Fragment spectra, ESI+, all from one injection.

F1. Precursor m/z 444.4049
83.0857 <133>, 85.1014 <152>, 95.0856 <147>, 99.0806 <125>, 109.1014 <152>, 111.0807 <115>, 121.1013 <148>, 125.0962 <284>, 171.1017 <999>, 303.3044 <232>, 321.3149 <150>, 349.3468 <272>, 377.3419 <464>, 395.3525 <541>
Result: C26H54NO4+; most likely C26H50O4 as [M+NH4]+. No structure assigned. Elutes at 438 s.
Annotated peaks: 83.0857: C6H11+; 85.1014: C6H13+; 95.0856: C7H11+; 99.0806: C6H11O+; 109.1014: C8H13+; 111.0807: C7H11O+; 121.1013: C9H13+; 125.0962: C8H13O+; 171.1017: C9H15O3+; 349.3468: C24H45O+ loss of C2H9NO3; 377.3419: C25H45O2+ loss of CH9NO2; 395.3525: C25H47O3+ loss of CH7NO

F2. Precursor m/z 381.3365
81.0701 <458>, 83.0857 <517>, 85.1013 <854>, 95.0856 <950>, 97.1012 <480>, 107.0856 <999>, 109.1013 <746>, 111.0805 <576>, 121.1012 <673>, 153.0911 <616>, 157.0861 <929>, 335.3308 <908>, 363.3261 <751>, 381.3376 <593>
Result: The ion is C24H45O3+. Elutes at 429 s.
Annotated peaks: 81.0701: C6H9+; 83.0857: C6H11+; 85.1013: C6H13+; 95.0856: C7H11+; 97.1012: C7H13+; 107.0856: C8H11+; 109.1013: C8H13+; 111.0805: C7H11O+; 121.1012: C9H13+; 153.0911: C9H13O2+; 157.0861: C8H13O3+; 335.3308: C23H43O+ loss of CH2O2; 363.3261: C24H43O2+ loss of H2O; 381.3376: C24H45O3+ (precursor)

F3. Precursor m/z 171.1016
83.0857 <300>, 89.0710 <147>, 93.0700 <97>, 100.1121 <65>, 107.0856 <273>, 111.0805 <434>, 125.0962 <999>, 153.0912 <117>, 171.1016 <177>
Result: The ion is C9H15O3+. Elutes at 424 s.
Annotated peaks: 83.0857: C6H11+ loss of C3H4O3; 93.0700: C7H9+ loss of C2H6O3; 107.0856: C8H11+ loss of CH2O2 + H2O; 111.0805: C7H11O+ loss of C2H4O2; 125.0962: C8H13O+ loss of CH2O2; 153.0912: C9H13O2+ loss of H2O; 171.1016: C9H15O3+ (precursor)

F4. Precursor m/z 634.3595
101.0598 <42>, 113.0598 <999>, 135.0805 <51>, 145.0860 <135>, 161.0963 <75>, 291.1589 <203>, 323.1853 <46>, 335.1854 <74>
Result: C34H52NO10+; most likely C34H48O10 as [M+NH4]+. No structure assigned. Likely class: Benzene and substituted derivatives. Elutes at 369 s.
Annotated peaks: 101.0598: C5H9O2+; 113.0598: C6H9O2+; 135.0805: C9H11O+; 145.0860: C7H13O3+; 161.0963: C11H13O+; 291.1589: C17H23O4+; 323.1853: C18H27O5+; 335.1854: C19H27O5+

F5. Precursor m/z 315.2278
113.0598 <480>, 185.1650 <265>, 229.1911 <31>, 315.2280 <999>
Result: C16H31N2O4+; most likely C16H30N2O4 as [M+H]+. No structure assigned. Elutes at 600 s.
Annotated peaks: 113.0598: C6H9O2+; 185.1650: C10H21N2O+; 229.1911: C12H25N2O2+ loss of C4H6O2; 315.2280: C16H31N2O4+ (precursor)

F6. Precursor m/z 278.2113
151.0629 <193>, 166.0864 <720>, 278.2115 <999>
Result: [M+H]+ of C17H27NO2: 2-Ethylhexyl 4-(dimethylamino)benzoate, CCCCC(CC)COC(=O)c1ccc(N(C)C)cc1. Elutes at 416 s.
Annotated peaks: 151.0629: C8H9NO2+•; 166.0864: C9H12NO2+ from *OC(=O)c1ccc(N(C)C)cc1; 278.2115: C17H28NO2+ (precursor)
Ranked candidates for C17H27NO2 [M+H]+: 2-Ethylhexyl 4-(dimethylamino)benzoate, CCCCC(CC)COC(=O)c1ccc(N(C)C)cc1: 0.93; none of these: 0.07

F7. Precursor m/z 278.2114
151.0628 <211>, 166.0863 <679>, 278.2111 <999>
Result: [M+H]+ of C17H27NO2: 2-Ethylhexyl 4-(dimethylamino)benzoate, CCCCC(CC)COC(=O)c1ccc(N(C)C)cc1. Elutes at 386 s.
Annotated peaks: 151.0628: C8H9NO2+•; 166.0863: C9H12NO2+ from *OC(=O)c1ccc(N(C)C)cc1; 278.2111: C17H28NO2+ (precursor)
Ranked candidates for C17H27NO2 [M+H]+: 2-Ethylhexyl 4-(dimethylamino)benzoate, CCCCC(CC)COC(=O)c1ccc(N(C)C)cc1: 0.93; none of these: 0.07

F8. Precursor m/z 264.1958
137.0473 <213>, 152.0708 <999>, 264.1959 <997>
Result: C16H26NO2+; most likely C16H25NO2 as [M+H]+. No structure assigned. Elutes at 389 s.
Annotated peaks: 137.0473: C7H7NO2+•; 152.0708: C8H10NO2+; 264.1959: C16H26NO2+ (precursor)
Ranked candidates for C16H25NO2 [M+H]+: 2-ethylhexyl 4-(methylamino)benzoate, CCCCC(CC)COC(=O)c1ccc(NC)cc1: 0.30; octan-2-yl 4-(methylamino)benzoate, CCCCCCC(C)OC(=O)c1ccc(NC)cc1: 0.08; none of these: 0.62

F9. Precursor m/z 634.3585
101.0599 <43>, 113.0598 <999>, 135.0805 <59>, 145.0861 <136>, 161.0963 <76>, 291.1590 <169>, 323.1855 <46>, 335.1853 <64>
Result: C34H52NO10+; most likely C34H48O10 as [M+NH4]+. No structure assigned. Likely class: Benzene and substituted derivatives. Elutes at 373 s.
Annotated peaks: 101.0599: C5H9O2+; 113.0598: C6H9O2+; 135.0805: C9H11O+; 145.0861: C7H13O3+; 161.0963: C11H13O+; 291.1590: C17H23O4+; 323.1855: C18H27O5+; 335.1853: C19H27O5+

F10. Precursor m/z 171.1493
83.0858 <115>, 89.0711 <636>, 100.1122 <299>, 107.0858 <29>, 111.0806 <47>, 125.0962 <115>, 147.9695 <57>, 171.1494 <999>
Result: C9H19N2O+; most likely C9H18N2O as [M+H]+. No structure assigned. Elutes at 433 s.
Annotated peaks: 83.0858: C6H11+ loss of C3H8N2O; 89.0711: C3H9N2O+ loss of C6H10; 100.1122: C6H14N+ loss of C3H5NO; 107.0858: C8H11+ loss of CH8N2O; 111.0806: C7H11O+ loss of C2H8N2; 125.0962: C8H13O+ loss of CH6N2; 171.1494: C9H19N2O+ (precursor)
Ranked candidates for C9H18N2O [M+H]+: 1-Cyclohexyl-3-ethylurea, CCNC(=O)NC1CCCCC1: 0.24; 2-amino-N-cyclohexylpropanamide, CC(N)C(=O)NC1CCCCC1: 0.07; none of these: 0.69

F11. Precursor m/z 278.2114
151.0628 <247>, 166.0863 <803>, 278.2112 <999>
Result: [M+H]+ of C17H27NO2: 2-Ethylhexyl 4-(dimethylamino)benzoate, CCCCC(CC)COC(=O)c1ccc(N(C)C)cc1. Elutes at 392 s.
Annotated peaks: 151.0628: C8H9NO2+•; 166.0863: C9H12NO2+ from *OC(=O)c1ccc(N(C)C)cc1; 278.2112: C17H28NO2+ (precursor)
Ranked candidates for C17H27NO2 [M+H]+: 2-Ethylhexyl 4-(dimethylamino)benzoate, CCCCC(CC)COC(=O)c1ccc(N(C)C)cc1: 0.93; none of these: 0.07

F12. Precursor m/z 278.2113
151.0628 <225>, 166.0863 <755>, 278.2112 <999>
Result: [M+H]+ of C17H27NO2: 2-Ethylhexyl 4-(dimethylamino)benzoate, CCCCC(CC)COC(=O)c1ccc(N(C)C)cc1. Elutes at 380 s.
Annotated peaks: 151.0628: C8H9NO2+•; 166.0863: C9H12NO2+ from *OC(=O)c1ccc(N(C)C)cc1; 278.2112: C17H28NO2+ (precursor)
Ranked candidates for C17H27NO2 [M+H]+: 2-Ethylhexyl 4-(dimethylamino)benzoate, CCCCC(CC)COC(=O)c1ccc(N(C)C)cc1: 0.93; none of these: 0.07

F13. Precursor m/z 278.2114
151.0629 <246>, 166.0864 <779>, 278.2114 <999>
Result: [M+H]+ of C17H27NO2: 2-Ethylhexyl 4-(dimethylamino)benzoate, CCCCC(CC)COC(=O)c1ccc(N(C)C)cc1. Likely class: Benzene and substituted derivatives. Elutes at 398 s.
Annotated peaks: 151.0629: C8H9NO2+•; 166.0864: C9H12NO2+ from *OC(=O)c1ccc(N(C)C)cc1; 278.2114: C17H28NO2+ (precursor)
Ranked candidates for C17H27NO2 [M+H]+: 2-Ethylhexyl 4-(dimethylamino)benzoate, CCCCC(CC)COC(=O)c1ccc(N(C)C)cc1: 0.93; none of these: 0.07

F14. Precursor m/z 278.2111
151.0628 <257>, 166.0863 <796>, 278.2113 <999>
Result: [M+H]+ of C17H27NO2: 2-Ethylhexyl 4-(dimethylamino)benzoate, CCCCC(CC)COC(=O)c1ccc(N(C)C)cc1. Elutes at 428 s.
Annotated peaks: 151.0628: C8H9NO2+•; 166.0863: C9H12NO2+ from *OC(=O)c1ccc(N(C)C)cc1; 278.2113: C17H28NO2+ (precursor)
Ranked candidates for C17H27NO2 [M+H]+: 2-Ethylhexyl 4-(dimethylamino)benzoate, CCCCC(CC)COC(=O)c1ccc(N(C)C)cc1: 0.93; none of these: 0.07

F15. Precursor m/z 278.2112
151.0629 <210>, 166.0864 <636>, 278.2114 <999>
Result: [M+H]+ of C17H27NO2: 2-Ethylhexyl 4-(dimethylamino)benzoate, CCCCC(CC)COC(=O)c1ccc(N(C)C)cc1. Likely class: Benzene and substituted derivatives. Elutes at 435 s.
Annotated peaks: 151.0629: C8H9NO2+•; 166.0864: C9H12NO2+ from *OC(=O)c1ccc(N(C)C)cc1; 278.2114: C17H28NO2+ (precursor)
Ranked candidates for C17H27NO2 [M+H]+: 2-Ethylhexyl 4-(dimethylamino)benzoate, CCCCC(CC)COC(=O)c1ccc(N(C)C)cc1: 0.93; none of these: 0.07

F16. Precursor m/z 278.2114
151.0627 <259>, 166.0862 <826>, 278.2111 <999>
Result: 2-Ethylhexyl 4-(dimethylamino)benzoate, C17H27NO2, [M+H]+, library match (level 2). SMILES CCCCC(CC)COC(=O)c1ccc(N(C)C)cc1 The spectrum does not separate it from Terbucarb (CNC(=O)Oc1c(C(C)(C)C)cc(C)cc1C(C)(C)C). Elutes at 374 s.
Annotated peaks: 151.0627: C8H9NO2+•; 166.0862: C9H12NO2+; 278.2111: C17H28NO2+ (precursor)

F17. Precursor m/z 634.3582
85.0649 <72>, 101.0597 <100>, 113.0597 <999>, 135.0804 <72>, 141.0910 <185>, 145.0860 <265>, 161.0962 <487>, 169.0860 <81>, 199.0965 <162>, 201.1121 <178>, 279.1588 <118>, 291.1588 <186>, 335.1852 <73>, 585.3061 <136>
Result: C34H52NO10+; most likely C34H48O10 as [M+NH4]+. No structure assigned. Elutes at 363 s.
Annotated peaks: 85.0649: C5H9O+; 101.0597: C5H9O2+; 113.0597: C6H9O2+; 135.0804: C9H11O+; 141.0910: C8H13O2+; 145.0860: C7H13O3+; 161.0962: C11H13O+; 169.0860: C9H13O3+; 199.0965: C10H15O4+; 201.1121: C10H17O4+; 279.1588: C16H23O4+; 291.1588: C17H23O4+; 335.1852: C19H27O5+; 585.3061: C33H45O9+ loss of CH7NO

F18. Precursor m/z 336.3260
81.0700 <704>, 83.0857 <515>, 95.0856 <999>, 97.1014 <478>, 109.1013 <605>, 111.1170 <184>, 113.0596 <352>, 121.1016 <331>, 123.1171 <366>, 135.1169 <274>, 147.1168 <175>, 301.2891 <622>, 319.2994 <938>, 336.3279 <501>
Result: The ion is C22H42NO+. Elutes at 389 s.
Annotated peaks: 81.0700: C6H9+; 83.0857: C6H11+; 95.0856: C7H11+; 97.1014: C7H13+; 109.1013: C8H13+; 111.1170: C8H15+; 121.1016: C9H13+; 123.1171: C9H15+; 135.1169: C10H15+; 147.1168: C11H15+; 301.2891: C22H37+ loss of H2O + NH3; 319.2994: C22H39O+ loss of NH3; 336.3279: C22H42NO+ (precursor)

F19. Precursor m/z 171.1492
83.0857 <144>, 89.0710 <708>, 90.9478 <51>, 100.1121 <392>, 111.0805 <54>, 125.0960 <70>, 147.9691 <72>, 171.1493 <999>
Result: C9H19N2O+; most likely C9H18N2O as [M+H]+. No structure assigned. Elutes at 446 s.
Annotated peaks: 83.0857: C6H11+ loss of C3H8N2O; 89.0710: C3H9N2O+ loss of C6H10; 100.1121: C6H14N+ loss of C3H5NO; 111.0805: C7H11O+ loss of C2H8N2; 125.0960: C8H13O+ loss of CH6N2; 171.1493: C9H19N2O+ (precursor)
Ranked candidates for C9H18N2O [M+H]+: 1-Cyclohexyl-3-ethylurea, CCNC(=O)NC1CCCCC1: 0.24; 2-amino-N-cyclohexylpropanamide, CC(N)C(=O)NC1CCCCC1: 0.07; none of these: 0.69

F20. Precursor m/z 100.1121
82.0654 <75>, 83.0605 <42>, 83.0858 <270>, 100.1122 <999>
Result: The ion is C6H14N+. Elutes at 434 s.
Annotated peaks: 83.0858: C6H11+ loss of NH3; 100.1122: C6H14N+ (precursor)

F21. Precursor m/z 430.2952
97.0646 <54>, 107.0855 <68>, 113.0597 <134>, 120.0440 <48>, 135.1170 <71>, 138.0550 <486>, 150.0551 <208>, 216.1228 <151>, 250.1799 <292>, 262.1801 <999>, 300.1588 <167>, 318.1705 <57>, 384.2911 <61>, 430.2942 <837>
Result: The ion is C26H40NO4+. Elutes at 382 s.
Annotated peaks: 97.0646: C6H9O+; 107.0855: C8H11+; 113.0597: C6H9O2+; 120.0440: C7H6NO+; 135.1170: C10H15+; 138.0550: C7H8NO2+; 150.0551: C8H8NO2+; 216.1228: C10H18NO4+; 250.1799: C15H24NO2+; 262.1801: C16H24NO2+; 300.1588: C18H22NO3+; 318.1705: C18H24NO4+; 384.2911: C25H38NO2+ loss of CH2O2; 430.2942: C26H40NO4+ (precursor)

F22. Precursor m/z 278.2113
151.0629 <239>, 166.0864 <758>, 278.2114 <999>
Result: 2-Ethylhexyl 4-(dimethylamino)benzoate, C17H27NO2, [M+H]+, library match (level 2). SMILES C(OC(=O)c1ccc(N(C)C)cc1)C(CC)CCCC The spectrum does not separate it from Terbucarb (CNC(=O)Oc1c(C(C)(C)C)cc(C)cc1C(C)(C)C). Elutes at 404 s.
Annotated peaks: 151.0629: C8H9NO2+•; 166.0864: C9H12NO2+; 278.2114: C17H28NO2+ (precursor)

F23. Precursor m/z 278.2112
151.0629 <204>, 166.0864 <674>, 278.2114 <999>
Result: [M+H]+ of C17H27NO2: 2-Ethylhexyl 4-(dimethylamino)benzoate, CCCCC(CC)COC(=O)c1ccc(N(C)C)cc1. Elutes at 441 s.
Annotated peaks: 151.0629: C8H9NO2+•; 166.0864: C9H12NO2+ from *OC(=O)c1ccc(N(C)C)cc1; 278.2114: C17H28NO2+ (precursor)
Ranked candidates for C17H27NO2 [M+H]+: 2-Ethylhexyl 4-(dimethylamino)benzoate, CCCCC(CC)COC(=O)c1ccc(N(C)C)cc1: 0.93; none of these: 0.07

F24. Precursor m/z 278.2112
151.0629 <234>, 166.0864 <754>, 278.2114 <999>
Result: [M+H]+ of C17H27NO2: 2-Ethylhexyl 4-(dimethylamino)benzoate, CCCCC(CC)COC(=O)c1ccc(N(C)C)cc1. Elutes at 422 s.
Annotated peaks: 151.0629: C8H9NO2+•; 166.0864: C9H12NO2+ from *OC(=O)c1ccc(N(C)C)cc1; 278.2114: C17H28NO2+ (precursor)
Ranked candidates for C17H27NO2 [M+H]+: 2-Ethylhexyl 4-(dimethylamino)benzoate, CCCCC(CC)COC(=O)c1ccc(N(C)C)cc1: 0.93; none of these: 0.07

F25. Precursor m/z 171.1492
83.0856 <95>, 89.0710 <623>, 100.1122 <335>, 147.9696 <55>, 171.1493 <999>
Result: C9H19N2O+; most likely C9H18N2O as [M+H]+. No structure assigned. Elutes at 441 s.
Annotated peaks: 83.0856: C6H11+ loss of C3H8N2O; 89.0710: C3H9N2O+ loss of C6H10; 100.1122: C6H14N+ loss of C3H5NO; 171.1493: C9H19N2O+ (precursor)
Ranked candidates for C9H18N2O [M+H]+: 1-Cyclohexyl-3-ethylurea, CCNC(=O)NC1CCCCC1: 0.24; 2-amino-N-cyclohexylpropanamide, CC(N)C(=O)NC1CCCCC1: 0.07; none of these: 0.69

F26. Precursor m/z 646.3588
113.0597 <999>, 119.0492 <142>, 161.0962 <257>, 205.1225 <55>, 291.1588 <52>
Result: [M+NH4]+ of C35H48O10; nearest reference C=C(C)C(=O)OCCOCCOCCOc1ccc(C(C)(C)c2ccc(OCCOCCOCCOC(=O)C(=C)C)cc2)cc1, or a close isomer. Elutes at 363 s.
Annotated peaks: 113.0597: C6H9O2+; 161.0962: C11H13O+; 205.1225: C13H17O2+; 291.1588: C17H23O4+

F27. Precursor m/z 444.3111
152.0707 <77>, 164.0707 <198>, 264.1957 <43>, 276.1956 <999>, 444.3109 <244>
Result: The ion is C27H42NO4+. Elutes at 406 s.
Annotated peaks: 152.0707: C8H10NO2+; 164.0707: C9H10NO2+; 264.1957: C16H26NO2+; 276.1956: C17H26NO2+; 444.3109: C27H42NO4+ (precursor)

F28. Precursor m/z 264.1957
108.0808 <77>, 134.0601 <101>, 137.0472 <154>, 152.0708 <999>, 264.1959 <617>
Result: C16H26NO2+; most likely C16H25NO2 as [M+H]+. No structure assigned. Elutes at 444 s.
Annotated peaks: 108.0808: C7H10N+; 134.0601: C8H8NO+; 137.0472: C7H7NO2+•; 152.0708: C8H10NO2+; 264.1959: C16H26NO2+ (precursor)
Ranked candidates for C16H25NO2 [M+H]+: 2-ethylhexyl 4-(methylamino)benzoate, CCCCC(CC)COC(=O)c1ccc(NC)cc1: 0.30; octan-2-yl 4-(methylamino)benzoate, CCCCCCC(C)OC(=O)c1ccc(NC)cc1: 0.08; none of these: 0.62

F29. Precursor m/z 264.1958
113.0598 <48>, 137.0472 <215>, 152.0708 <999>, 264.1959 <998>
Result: C16H26NO2+; most likely C16H25NO2 as [M+H]+. No structure assigned. Elutes at 396 s.
Annotated peaks: 113.0598: C6H9O2+; 137.0472: C7H7NO2+•; 152.0708: C8H10NO2+; 264.1959: C16H26NO2+ (precursor)

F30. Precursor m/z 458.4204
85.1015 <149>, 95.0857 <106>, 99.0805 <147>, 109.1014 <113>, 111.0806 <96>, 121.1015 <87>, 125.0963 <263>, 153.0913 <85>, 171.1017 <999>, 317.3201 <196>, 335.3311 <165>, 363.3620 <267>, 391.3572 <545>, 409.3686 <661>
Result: C27H56NO4+; most likely C27H52O4 as [M+NH4]+. No structure assigned. Elutes at 449 s.
Annotated peaks: 85.1015: C6H13+; 95.0857: C7H11+; 99.0805: C6H11O+; 109.1014: C8H13+; 111.0806: C7H11O+; 121.1015: C9H13+; 125.0963: C8H13O+; 153.0913: C9H13O2+; 171.1017: C9H15O3+; 363.3620: C25H47O+ loss of C2H9NO3; 391.3572: C26H47O2+ loss of CH9NO2; 409.3686: C26H49O3+ loss of CH7NO

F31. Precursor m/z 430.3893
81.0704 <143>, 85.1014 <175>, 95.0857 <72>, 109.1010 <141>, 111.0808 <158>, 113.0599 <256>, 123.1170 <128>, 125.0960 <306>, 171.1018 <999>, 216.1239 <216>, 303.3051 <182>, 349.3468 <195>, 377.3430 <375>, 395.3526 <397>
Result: C25H52NO4+; most likely C25H48O4 as [M+NH4]+. No structure assigned. Elutes at 435 s.
Annotated peaks: 81.0704: C6H9+; 85.1014: C6H13+; 95.0857: C7H11+; 109.1010: C8H13+; 111.0808: C7H11O+; 113.0599: C6H9O2+; 123.1170: C9H15+; 125.0960: C8H13O+; 171.1018: C9H15O3+; 303.3051: C22H39+; 349.3468: C24H45O+ loss of CH7NO3; 377.3430: C25H45O2+ loss of 2 H2O + NH3; 395.3526: C25H47O3+ loss of H2O + NH3

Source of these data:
Sample origin: Homo sapiens
Mass spectrometer: Q Exactive
Extract: methanol-water (1:1)
Clinical group: no disease reported
Material: tooth powder
Method: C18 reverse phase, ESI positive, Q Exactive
Study: phase2 1000 teeth
